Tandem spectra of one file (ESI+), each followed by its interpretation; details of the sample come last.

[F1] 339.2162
{"ions": [[81.0704, 0.49, "C6H9+"], [83.0862, 0.21, "C6H11+"], [93.0704, 0.28, "C7H9+"], [95.0860, 0.50, "C7H11+"], [97.1017, 0.20, "C7H13+"], [107.0859, 0.47, "C8H11+"], [109.0653, 0.25, "C7H9O+"], [109.1016, 0.21, "C8H13+"], [113.0600, 0.41, "C6H9O2+"], [121.1013, 0.42], [123.0806, 0.41], [125.0597, 0.20, "C7H9O2+"], [137.0594, 0.22, "C8H9O2+"], [139.0390, 0.22, "C7H7O3+"], [163.1482, 0.78, "C12H19+"], [171.1376, 0.23, "C10H19O2+"], [172.1413, 0.38], [173.1329, 0.26, "C13H17+"], [181.1590, 0.25, "C12H21O+"], [293.2107, 0.57, "C18H29O3+"], [321.2053, 0.81, "C19H29O4+"], [339.2154, 1.00, "C19H31O5+ precursor"]]}
ID: The ion is C19H31O5+. Estimated probability 1.00. Retention 518 s.

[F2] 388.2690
{"ions": [[89.0602, 0.34, "C4H9O2+"], [93.0704, 0.17, "C7H9+"], [95.0861, 0.62, "C7H11+"], [97.0653, 1.00, "C6H9O+"], [99.0446, 0.40, "C5H7O2+"], [99.0809, 0.29, "C6H11O+"], [107.0859, 0.14, "C8H11+"], [109.0652, 0.20, "C7H9O+"], [109.1016, 0.45, "C8H13+"], [111.0806, 0.31, "C7H11O+"], [121.1013, 0.18], [123.0808, 0.34], [123.1169, 0.14, "C9H15+"], [127.0754, 0.23, "C7H11O2+"], [133.0864, 0.23, "C6H13O3+"], [137.0963, 0.25], [139.0753, 0.15, "C8H11O2+"], [155.1066, 0.83, "C9H15O2+"], [169.0860, 0.21, "C9H13O3+"], [277.1796, 0.18, "C17H25O3+"], [347.1470, 0.83], [365.1271, 0.65]]}
ID: Ion C20H38NO6+, likely [M+NH4]+ of C20H34O6; structure open. Estimated probability 0.96. Retention 545 s.

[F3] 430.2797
{"ions": [[83.0498, 0.08, "C5H7O+"], [85.0290, 0.86, "C4H5O2+"], [97.0652, 0.06, "C6H9O+"], [99.0447, 0.05, "C5H7O2+"], [101.0605, 0.04, "C5H9O2+"], [109.1016, 0.04, "C8H13+"], [111.0807, 0.05, "C7H11O+"], [123.0805, 0.07], [137.0961, 0.04], [151.0754, 0.05, "C9H11O2+"], [153.0912, 0.10, "C9H13O2+"], [161.0962, 0.07, "C11H13O+"], [175.1118, 0.21, "C12H15O+"], [179.1064, 0.04, "C11H15O2+"], [193.1232, 0.04, "C12H17O2+"], [203.1066, 0.10, "C13H15O2+"], [211.1323, 0.05, "C12H19O3+"], [219.0863, 0.27, "C9H15O6+"], [221.1172, 1.00, "C13H17O3+"], [277.1795, 0.17], [395.2428, 0.95, "C22H35O6+"], [413.2534, 0.11, "C22H37O7+"]]}
ID: The ion is C22H40NO7+. Estimated probability 0.91. Retention 518 s.

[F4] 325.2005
{"ions": [[81.0706, 0.14, "C6H9+"], [107.0860, 0.17, "C8H11+"], [109.0652, 0.60, "C7H9O+"], [109.1017, 0.13, "C8H13+"], [119.0858, 0.15, "C9H11+"], [121.1014, 0.62], [123.0807, 1.00], [139.1117, 0.24, "C9H15O+"], [141.0907, 0.16, "C8H13O2+"], [149.0963, 0.13, "C10H13O+"], [163.1117, 0.30, "C11H15O+"], [169.0860, 0.84, "C9H13O3+"], [171.1022, 0.14, "C9H15O3+"], [177.0908, 0.15, "C11H13O2+"], [185.1327, 0.17], [203.1433, 0.15, "C14H19O+"], [205.0858, 0.14], [223.0964, 0.69, "C12H15O4+"], [241.1069, 0.33, "C12H17O5+"], [265.1809, 0.14, "C16H25O3+"], [267.1589, 0.46, "C15H23O4+"], [325.1990, 0.13, "C18H29O5+ precursor"]]}
ID: The ion is C18H29O5+. Estimated probability 0.99. Retention 519 s.

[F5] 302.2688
{"ions": [[81.0704, 0.03, "C6H9+"], [85.1018, 0.05, "C6H13+"], [88.0763, 0.07, "C4H10NO+"], [95.0860, 0.02, "C7H11+"], [99.0446, 0.06, "C5H7O2+"], [102.0554, 0.10, "C4H8NO2+"], [109.0652, 0.04, "C7H9O+"], [109.1017, 0.04, "C8H13+"], [120.0658, 0.32, "C4H10NO3+"], [121.1013, 0.03], [123.0809, 0.03], [127.0389, 0.07], [141.0911, 0.03, "C8H13O2+"], [165.0909, 0.04], [169.0859, 0.09], [197.0809, 0.08], [211.0964, 0.03], [229.1068, 0.09], [249.1847, 0.06], [256.2632, 0.11, "C16H34NO+"], [267.1955, 0.09], [302.2689, 1.00, "C17H36NO3+ precursor"]]}
ID: The ion is C17H36NO3+. Estimated probability 0.96. Retention 543 s.

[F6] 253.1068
{"ions": [[95.0860, 0.09, "C7H11+"], [107.0859, 0.15, "C8H11+"], [109.1015, 0.17, "C8H13+"], [111.0808, 0.08, "C7H11O+"], [119.0858, 0.12, "C9H11+"], [121.1014, 0.11], [123.0807, 0.12], [123.1170, 0.09, "C9H15+"], [125.0962, 0.14, "C8H13O+"], [137.0961, 0.16], [149.1324, 0.09], [159.1167, 0.10], [175.1480, 0.11], [177.1273, 0.13], [179.1068, 0.09, "C11H15O2+"], [179.1428, 0.12], [193.1587, 0.14], [207.1016, 1.00, "C12H15O3+"], [217.1587, 0.15], [235.0963, 0.13, "C13H15O4+"], [235.1328, 0.15], [235.1693, 0.14]]}
ID: Ion C13H17O5+, likely [M+H]+ of C13H16O5; structure open. Estimated probability 0.96. Retention 521 s.

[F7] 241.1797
{"ions": [[81.0706, 0.36, "C6H9+"], [93.0704, 0.24, "C7H9+"], [95.0860, 0.48, "C7H11+"], [97.0653, 0.30, "C6H9O+"], [105.0703, 0.21, "C8H9+"], [107.0859, 0.36, "C8H11+"], [109.1015, 0.26, "C8H13+"], [121.1015, 0.70], [123.0808, 0.27], [123.1172, 0.22, "C9H15+"], [131.0856, 0.21, "C10H11+"], [145.1012, 0.27, "C11H13+"], [147.1168, 0.65, "C11H15+"], [165.1274, 0.21, "C11H17O+"], [177.1635, 0.19, "C13H21+"], [181.1220, 0.22, "C11H17O2+"], [185.0813, 0.20], [187.1482, 0.73, "C14H19+"], [205.1583, 0.33, "C14H21O+"], [223.0968, 0.21], [223.1693, 1.00, "C14H23O2+"], [241.1794, 0.24, "C14H25O3+ precursor"]]}
ID: Ion C14H25O3+, likely [M+H]+ of C14H24O3; structure open. Estimated probability 0.78. Retention 540 s.

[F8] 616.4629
{"ions": [[81.0704, 0.06, "C6H9+"], [83.8817, 0.05], [85.9947, 0.04], [87.0448, 0.05, "C4H7O2+"], [95.0492, 0.06, "C6H7O+"], [95.0858, 0.05, "C7H11+"], [97.0654, 0.06, "C6H9O+"], [99.0808, 0.09, "C6H11O+"], [107.0862, 0.05, "C8H11+"], [115.0757, 0.20, "C6H11O2+"], [117.0914, 1.00, "C6H13O2+"], [123.0809, 0.05], [153.0913, 0.06, "C9H13O2+"], [155.9122, 0.05], [175.1330, 0.46, "C9H19O3+"], [233.1750, 0.15, "C12H25O4+"]]}
ID: PPG (10), CC(O)COC(C)COC(C)COC(C)COC(C)COC(C)COC(C)COC(C)COC(C)COC(C)CO or a close isomer (C30H62O11, [M+NH4]+). Class: Organooxygen compounds. Estimated probability 0.92. Retention 544 s.
Ranked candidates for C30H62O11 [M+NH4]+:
- 0.47 PPG (10), CC(O)COC(C)COC(C)COC(C)COC(C)COC(C)COC(C)COC(C)COC(C)COC(C)CO
- 0.10 CC(O)COC(C)COC(C)COC(C)COC(C)COCC(C)OCC(C)OCC(C)OCC(C)OCC(C)O
- 0.43 other

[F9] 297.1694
{"ions": [[107.0860, 0.19, "C8H11+"], [109.1016, 0.36, "C8H13+"], [111.0808, 0.18, "C7H11O+"], [113.0601, 0.27, "C6H9O2+"], [121.1013, 0.28], [123.0807, 1.00], [125.0962, 0.29, "C8H13O+"], [153.0911, 0.26, "C9H13O2+"], [163.1118, 0.39, "C11H15O+"], [177.0912, 0.22, "C11H13O2+"], [179.1067, 0.16, "C11H15O2+"], [195.1017, 0.39, "C11H15O3+"], [203.1430, 0.16, "C14H19O+"], [221.1537, 0.25, "C14H21O2+"], [223.0964, 0.19, "C12H15O4+"], [232.9283, 0.54], [237.1482, 0.26, "C14H21O3+"], [239.1642, 0.38, "C14H23O3+"], [250.9391, 0.26], [261.1487, 0.41, "C16H21O3+"], [279.1592, 0.60, "C16H23O4+"], [297.1690, 0.21, "C16H25O5+ precursor"]]}
ID: The ion is C16H25O5+. Estimated probability 0.99. Retention 535 s.

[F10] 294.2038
{"ions": [[123.0806, 0.08], [124.0840, 0.06], [139.0751, 0.04, "C8H11O2+"], [161.0959, 0.06, "C11H13O+"], [165.0548, 0.03], [171.1380, 0.74, "C10H19O2+"], [175.1106, 0.02], [178.0942, 0.03], [203.1066, 0.06], [218.1261, 0.04], [221.1173, 0.17], [236.1372, 0.03], [238.1148, 0.03], [248.1722, 0.03], [271.1208, 0.02], [276.1675, 0.07], [277.1430, 0.02], [294.2041, 1.00, "C15H29NNaO3+ precursor"]]}
ID: Ion C15H29NNaO3+, likely [M+Na]+ of C15H29NO3; structure open. Another ion of the same compound would help confirm this. Estimated probability 0.92. Retention 525 s.

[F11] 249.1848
{"ions": [[95.0861, 0.21, "C7H11+"], [105.0703, 0.23, "C8H9+"], [107.0860, 0.24, "C8H11+"], [109.0652, 0.23, "C7H9O+"], [109.1019, 0.24, "C8H13+"], [119.0862, 0.19, "C9H11+"], [121.1015, 0.25], [123.0808, 0.24], [131.0859, 0.37, "C10H11+"], [133.1015, 0.29, "C10H13+"], [135.1170, 0.18, "C10H15+"], [145.1013, 0.20, "C11H13+"], [147.1167, 0.33, "C11H15+"], [151.0757, 0.35, "C9H11O2+"], [161.1326, 0.17, "C12H17+"], [173.1329, 0.21, "C13H17+"], [175.1122, 0.31, "C12H15O+"], [189.1275, 0.20, "C13H17O+"], [203.1796, 0.20, "C15H23+"], [231.1384, 0.21], [231.1751, 0.23, "C16H23O+"], [249.1854, 1.00, "C16H25O2+ precursor"]]}
ID: The ion is C16H25O2+. Estimated probability 0.99. Retention 534 s.

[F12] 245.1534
{"ions": [[81.0703, 0.08, "C6H9+"], [83.0496, 0.06, "C5H7O+"], [83.0859, 0.08, "C6H11+"], [93.0703, 0.04, "C7H9+"], [95.0861, 0.06, "C7H11+"], [97.0653, 0.05, "C6H9O+"], [101.0598, 0.05, "C5H9O2+"], [107.0857, 0.09, "C8H11+"], [109.0650, 0.07, "C7H9O+"], [109.1014, 0.05, "C8H13+"], [119.0855, 0.04, "C9H11+"], [121.1016, 0.07], [123.0803, 0.06], [125.0963, 0.06, "C8H13O+"], [127.0754, 0.09, "C7H11O2+"], [146.1179, 0.04], [163.1477, 0.08, "C12H19+"], [169.0852, 0.04], [199.1476, 0.05, "C15H19+"], [209.1323, 0.08, "C16H17+"], [227.1438, 0.24, "C16H19O+"], [245.1532, 1.00, "C16H21O2+ precursor"]]}
ID: The ion is best explained as C16H21O2+. Retention 516 s.

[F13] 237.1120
{"ions": [[95.0862, 0.12, "C7H11+"], [97.0653, 0.16, "C6H9O+"], [107.0859, 0.14, "C8H11+"], [109.1015, 0.11, "C8H13+"], [119.0858, 0.16, "C9H11+"], [121.1015, 0.15], [123.0807, 0.32], [135.1170, 0.14, "C10H15+"], [137.0962, 0.24], [159.1169, 0.35, "C12H15+"], [161.0597, 0.14, "C10H9O2+"], [163.1484, 0.09], [173.1327, 0.08], [177.0911, 0.16, "C11H13O2+"], [177.1274, 0.15], [179.1066, 0.19, "C11H15O2+"], [191.1071, 0.08, "C12H15O2+"], [191.1431, 0.14], [195.1018, 0.10, "C11H15O3+"], [219.1019, 0.09, "C13H15O3+"], [219.1376, 0.17], [237.1123, 1.00, "C13H17O4+ precursor"]]}
ID: The ion is C13H17O4+. Estimated probability 1.00. Retention 533 s.

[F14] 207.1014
{"ions": [[95.0858, 0.12, "C7H11+"], [105.0700, 0.09, "C8H9+"], [107.0859, 0.09, "C8H11+"], [109.0655, 0.10, "C7H9O+"], [119.0858, 0.17, "C9H11+"], [121.1011, 0.12], [123.0808, 0.07], [123.1171, 0.07, "C9H15+"], [127.0754, 0.14, "C7H11O2+"], [133.1013, 0.10, "C10H13+"], [137.0963, 0.08], [147.0805, 0.08, "C10H11O+"], [147.1173, 0.10], [149.0965, 0.10, "C10H13O+"], [149.1326, 0.12], [161.0965, 0.11, "C11H13O+"], [161.1326, 0.07], [165.0911, 0.08, "C10H13O2+"], [179.1067, 0.41, "C11H15O2+"], [189.0914, 0.14, "C12H13O2+"], [189.1276, 0.08], [207.1019, 1.00, "C12H15O3+ precursor"]]}
ID: The ion is C12H15O3+. Estimated probability 1.00. Retention 522 s.

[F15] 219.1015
{"ions": [[95.0859, 0.13, "C7H11+"], [107.0859, 0.29, "C8H11+"], [109.1015, 0.08], [119.0858, 0.17, "C9H11+"], [121.1015, 0.17], [123.0807, 0.11], [133.1014, 0.10, "C10H13+"], [135.1167, 0.13, "C10H15+"], [137.0961, 0.07], [145.1009, 0.11, "C11H13+"], [159.1168, 0.25], [161.1324, 0.27], [163.0389, 0.20, "C9H7O3+"], [163.1117, 0.07, "C11H15O+"], [177.0912, 0.25, "C11H13O2+"], [177.1273, 0.12], [191.1066, 0.14, "C12H15O2+"], [201.1278, 0.10], [201.1634, 0.12], [203.0706, 0.11, "C12H11O3+"], [203.1430, 0.12], [219.1019, 1.00, "C13H15O3+ precursor"]]}
ID: The ion is C13H15O3+. Estimated probability 1.00. Retention 548 s.

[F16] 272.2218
{"ions": [[81.0705, 0.07, "C6H9+"], [83.0861, 0.05, "C6H11+"], [93.0704, 0.04], [95.0861, 0.13, "C7H11+"], [97.1017, 0.04], [107.0859, 0.04, "C8H11+"], [109.1015, 0.12, "C8H13+"], [121.1014, 0.08], [124.1123, 0.04], [135.1169, 0.09, "C10H15+"], [138.1278, 0.06, "C9H16N+"], [149.1327, 0.04], [152.1433, 0.06, "C10H18N+"], [166.1591, 0.04, "C11H20N+"], [191.1794, 0.08, "C14H23+"], [195.1380, 0.14, "C12H19O2+"], [208.2061, 0.20, "C14H26N+"], [209.1902, 0.04], [226.2167, 0.05, "C14H28NO+"], [236.2009, 0.10, "C15H26NO+"], [254.2114, 1.00, "C15H28NO2+"], [255.1591, 0.08]]}
ID: Ion C15H30NO3+, likely [M+H]+ of C15H29NO3; structure open. Estimated probability 0.98. Retention 524 s.
Ranked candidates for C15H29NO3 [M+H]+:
- 0.16 15-amino-15-oxopentadecanoic acid, NC(=O)CCCCCCCCCCCCCC(=O)O (in silico)
- 0.84 other

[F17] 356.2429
{"ions": [[86.0970, 0.66], [95.0860, 0.13, "C7H11+"], [97.0653, 0.17, "C6H9O+"], [109.0651, 0.23, "C7H9O+"], [109.1015, 0.29, "C8H13+"], [111.0808, 0.18, "C7H11O+"], [123.0807, 0.28], [125.0962, 0.12, "C8H13O+"], [137.0968, 0.11], [139.0753, 0.19, "C8H11O2+"], [149.1323, 0.11, "C11H17+"], [165.0913, 0.11, "C10H13O2+"], [169.0862, 0.19, "C9H13O3+"], [195.1380, 1.00, "C12H19O2+"], [237.1120, 0.11], [275.1650, 0.13, "C17H23O3+"], [293.1757, 0.20, "C17H25O4+"], [311.1859, 0.18, "C17H27O5+"], [315.1569, 0.11], [321.1696, 0.16], [321.2064, 0.11, "C19H29O4+"], [356.2467, 0.35, "C19H34NO5+ precursor"]]}
ID: The ion is C19H34NO5+. Estimated probability 0.98. Retention 517 s.

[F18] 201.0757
{"ions": [[95.0496, 0.17, "C6H7O+"], [111.0808, 0.03], [123.0442, 1.00, "C7H7O2+"], [125.0236, 0.04], [141.0546, 0.06, "C7H9O3+"], [143.0338, 0.05, "C6H7O4+"]]}
ID: The ion is C9H13O5+. Estimated probability 0.99. Retention 518 s.

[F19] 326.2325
{"ions": [[95.0860, 0.24, "C7H11+"], [97.0654, 0.35, "C6H9O+"], [109.1015, 0.21, "C8H13+"], [111.0811, 0.16, "C7H11O+"], [121.1014, 0.16], [123.0806, 0.33], [127.0756, 0.22, "C7H11O2+"], [139.0754, 0.18, "C8H11O2+"], [149.0963, 0.17, "C10H13O+"], [154.0946, 0.15], [155.1071, 0.19, "C9H15O2+"], [165.0913, 0.21, "C10H13O2+"], [207.1014, 0.43], [235.0963, 0.34], [253.1062, 0.29], [263.1643, 0.22, "C16H23O3+"], [266.1465, 0.36], [281.1744, 1.00, "C16H25O4+"], [291.1599, 0.43], [308.1567, 0.18], [309.1691, 0.38], [326.2368, 0.17, "C18H32NO4+ precursor"]]}
ID: The ion is C18H32NO4+. Estimated probability 0.95. Retention 538 s.

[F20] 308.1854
{"ions": [[81.0705, 0.03, "C6H9+"], [85.0654, 0.07, "C5H9O+"], [109.0652, 0.04, "C7H9O+"], [123.0806, 0.05], [127.0756, 0.24, "C7H11O2+"], [138.0913, 0.06, "C8H12NO+"], [150.0549, 0.07, "C8H8NO2+"], [166.0499, 0.03, "C8H8NO3+"], [168.0654, 0.12, "C8H10NO3+"], [171.1381, 0.04, "C10H19O2+"], [178.0502, 0.03, "C9H8NO3+"], [179.1066, 0.03, "C11H15O2+"], [206.1176, 0.18, "C12H16NO2+"], [222.1131, 0.03, "C12H16NO3+"], [224.1278, 0.16, "C12H18NO3+"], [234.1125, 0.13, "C13H16NO3+"], [252.1229, 0.30, "C13H18NO4+"], [262.1790, 0.05], [263.1639, 0.04, "C16H23O3+"], [280.1915, 0.03, "C16H26NO3+"], [290.1761, 0.08, "C17H24NO3+"], [308.1860, 1.00, "C17H26NO4+ precursor"]]}
ID: Ion C17H26NO4+, likely [M+H]+ of C17H25NO4; structure open. Estimated probability 0.94. Retention 524 s.

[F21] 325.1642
{"ions": [[81.0706, 0.13, "C6H9+"], [93.0704, 0.13, "C7H9+"], [95.0859, 0.14, "C7H11+"], [97.0653, 0.20, "C6H9O+"], [107.0859, 0.16, "C8H11+"], [109.0651, 0.49, "C7H9O+"], [109.1015, 0.14, "C8H13+"], [111.0808, 0.15, "C7H11O+"], [121.1015, 0.65], [123.0807, 1.00], [139.1117, 0.22, "C9H15O+"], [141.0912, 0.13, "C8H13O2+"], [149.0964, 0.15, "C10H13O+"], [163.1120, 0.28, "C11H15O+"], [169.0860, 0.57, "C9H13O3+"], [171.1019, 0.13, "C9H15O3+"], [177.0908, 0.15, "C11H13O2+"], [185.1328, 0.15, "C14H17+"], [203.1430, 0.16, "C14H19O+"], [223.0964, 0.67, "C12H15O4+"], [241.1068, 0.30, "C12H17O5+"], [267.1592, 0.44, "C15H23O4+"]]}
ID: The ion is C17H25O6+. Estimated probability 0.91. Retention 531 s.

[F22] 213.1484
{"ions": [[81.0705, 0.12, "C6H9+"], [83.0862, 0.14, "C6H11+"], [88.0763, 0.09], [93.0703, 0.13, "C7H9+"], [95.0860, 0.17, "C7H11+"], [97.0653, 0.11, "C6H9O+"], [107.0860, 0.21, "C8H11+"], [109.0651, 0.15, "C7H9O+"], [109.1016, 0.19, "C8H13+"], [111.0807, 0.27, "C7H11O+"], [121.1014, 0.20], [123.1172, 0.14, "C9H15+"], [125.0964, 0.13, "C8H13O+"], [127.0755, 1.00, "C7H11O2+"], [135.1169, 0.15, "C10H15+"], [137.1326, 0.21, "C10H17+"], [139.0754, 0.31, "C8H11O2+"], [153.0910, 0.11, "C9H13O2+"], [172.1696, 0.29], [177.1633, 0.15], [195.1381, 0.59, "C12H19O2+"], [213.1477, 0.54, "C12H21O3+ precursor"]]}
ID: The ion is C12H21O3+. Estimated probability 1.00. Retention 542 s.

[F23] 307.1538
{"ions": [[107.0859, 0.13, "C8H11+"], [109.0653, 0.14, "C7H9O+"], [109.1017, 0.14, "C8H13+"], [115.1121, 0.14, "C7H15O+"], [117.0913, 0.16, "C6H13O2+"], [119.0860, 0.11, "C9H11+"], [121.1015, 0.11], [123.0807, 0.24], [137.0961, 0.11], [139.0753, 0.21, "C8H11O2+"], [159.1171, 0.11, "C12H15+"], [163.0757, 0.17, "C10H11O2+"], [173.1535, 0.17], [179.1066, 0.23, "C11H15O2+"], [191.0703, 0.11, "C11H11O3+"], [209.0805, 0.43, "C11H13O4+"], [237.1488, 0.13, "C14H21O3+"], [261.1487, 0.11, "C16H21O3+"], [265.1433, 1.00, "C15H21O4+"], [289.1439, 0.13, "C17H21O4+"], [289.1805, 0.12], [307.1532, 0.89, "C17H23O5+ precursor"]]}
ID: The ion is C17H23O5+. Estimated probability 1.00. Retention 537 s.

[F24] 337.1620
{"ions": [[95.0860, 0.07, "C7H11+"], [97.0654, 0.07, "C6H9O+"], [107.0860, 0.04, "C8H11+"], [109.1013, 0.06, "C8H13+"], [111.0810, 0.04, "C7H11O+"], [119.0856, 0.04, "C9H11+"], [121.1015, 0.04], [123.0807, 0.13], [125.0963, 0.03, "C8H13O+"], [133.1010, 0.04, "C10H13+"], [137.0960, 0.05], [139.0760, 0.03, "C8H11O2+"], [155.1066, 0.03, "C9H15O2+"], [163.1118, 0.04, "C11H15O+"], [179.1065, 0.05, "C11H15O2+"], [234.0860, 0.03], [237.1098, 0.09, "C11H18NaO4+"], [277.1778, 0.07], [281.0999, 0.13, "C12H18NaO6+"], [319.1516, 0.51, "C16H24NaO5+"], [319.1878, 0.03], [337.1619, 1.00, "C16H26NaO6+ precursor"]]}
ID: Ion C16H26NaO6+, likely [M+Na]+ of C16H26O6; structure open. Estimated probability 0.94. Retention 527 s.

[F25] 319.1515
{"ions": [[81.0706, 0.03, "C6H9+"], [95.0860, 0.04, "C7H11+"], [101.0602, 0.03, "C5H9O2+"], [109.1014, 0.04, "C8H13+"], [119.0860, 0.03, "C9H11+"], [121.1011, 0.05], [123.0808, 0.15], [159.1166, 0.03, "C12H15+"], [161.0965, 0.02, "C11H13O+"], [165.0915, 0.02, "C10H13O2+"], [200.9910, 0.03], [201.1271, 0.02, "C14H17O+"], [202.9891, 0.10], [234.0857, 0.02, "C11H15NaO4+•"], [243.0212, 0.03], [261.1474, 0.04, "C14H22NaO3+"], [263.0891, 0.03, "C12H16NaO5+"], [263.1475, 0.05], [273.0654, 0.02], [275.1617, 0.09, "C15H24NaO3+"], [301.2144, 0.02], [319.1517, 1.00, "C16H24NaO5+ precursor"]]}
ID: Ion C16H24NaO5+, likely [M+Na]+ of C16H24O5; structure open. Estimated probability 0.95. Retention 538 s.

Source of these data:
Mass spectrometer: Q Exactive
Sample: run type: blank; method: IODA acquisition, positive mode
Data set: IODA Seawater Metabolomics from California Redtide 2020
